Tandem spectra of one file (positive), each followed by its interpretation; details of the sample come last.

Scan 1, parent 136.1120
136.1120:100[precursor] 91.0543:10[C7H7+] 119.0492:4 118.0653:4 108.0444:2 108.0808:2[C7H10N+] 94.0653:1[C6H8N+] 56.9652:1 122.0361:1 81.0701:1[C6H9+] 109.0649:1 67.0546:1[C5H7+] 55.9347:1 131.0192:1 119.0358:1 90.9475:1 76.9332:1 72.9374:1 80.0497:1[C5H6N+] 119.0569:1 116.9656:1 119.0604:1
Annotation: Ion formula C9H14N+; adduct and structure open. Eluted at 0.5 min.

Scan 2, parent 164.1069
164.1069:100[precursor] 147.0804:89[C10H11O+] 106.0368:15 136.0758:13[C8H10NO+] 119.0855:10[C9H11+] 105.0333:8[C7H5O+] 121.0646:7[C8H9O+] 146.0602:6 91.0542:6[C7H7+] 119.0489:5[C8H7O+] 107.0492:3 118.0649:2 135.0801:2 122.0598:2 132.0565:1 95.0492:1 133.0835:1 100.0247:1 113.9637:1 135.0688:1 120.0805:1
Annotation: Ion formula C10H14NO+; adduct and structure open. Eluted at 0.5 min.

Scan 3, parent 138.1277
138.1277:100[precursor] 121.1011:28 96.0444:6 93.0700:6[C7H9+] 121.0651:3 97.0396:3 128.9504:3 110.0600:3 55.9349:3 96.0809:3[C6H10N+] 69.0338:2 82.0653:2[C5H8N+] 79.0544:1[C6H7+] 111.0440:1 132.9592:1 123.0675:1 110.0965:1 81.0701:1 105.0699:1 56.9652:1 95.0493:1 97.0285:1
Annotation: Ion formula C9H16N+; adduct and structure open. Eluted at 0.5 min.

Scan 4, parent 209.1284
209.1279:100[precursor] 191.1179:20[C11H15N2O+] 177.0546:15 138.0912:6[C8H12NO+] 149.0590:4[C9H9O2+] 121.0645:3[C8H9O+] 123.0916:3[C7H11N2+] 81.0450:3[C4H5N2+] 159.0436:2 150.0912:2[C9H12NO+] 107.0491:2[C7H7O+] 173.1073:2[C11H13N2+] 203.9380:2 139.0975:2 191.0699:2 140.1069:2[C8H14NO+] 131.0485:2[C9H7O+] 192.1016:2[C11H14NO2+] 149.1070:2[C9H13N2+] 103.0543:2[C8H7+] 114.0908:2[C6H12NO+] 55.0183:2[C3H3O+]
Annotation: Ion formula C11H17N2O2+; adduct and structure open. Eluted at 0.5 min.

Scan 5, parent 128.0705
96.0444:100[C5H6NO+] 111.0441:82[C6H7O2+] 128.0706:69[precursor] 110.0601:12[C6H8NO+] 100.0244:12 83.0493:12[C5H7O+] 105.0033:12 68.0500:11[C4H6N+] 100.0757:9[C5H10NO+] 82.0653:8[C5H8N+] 86.9927:5 85.0648:5[C5H9O+] 57.0703:5[C4H9+] 118.0346:5 83.0857:4 68.9826:3 84.0809:3 55.0546:3 78.0340:3 79.0179:3 123.0137:3 68.9430:2
Annotation: Ion formula C6H10NO2+; adduct and structure open. Eluted at 0.6 min.

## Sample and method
Source given for the study: environmental samples
Mass spectrometer: Q Exactive
Preparation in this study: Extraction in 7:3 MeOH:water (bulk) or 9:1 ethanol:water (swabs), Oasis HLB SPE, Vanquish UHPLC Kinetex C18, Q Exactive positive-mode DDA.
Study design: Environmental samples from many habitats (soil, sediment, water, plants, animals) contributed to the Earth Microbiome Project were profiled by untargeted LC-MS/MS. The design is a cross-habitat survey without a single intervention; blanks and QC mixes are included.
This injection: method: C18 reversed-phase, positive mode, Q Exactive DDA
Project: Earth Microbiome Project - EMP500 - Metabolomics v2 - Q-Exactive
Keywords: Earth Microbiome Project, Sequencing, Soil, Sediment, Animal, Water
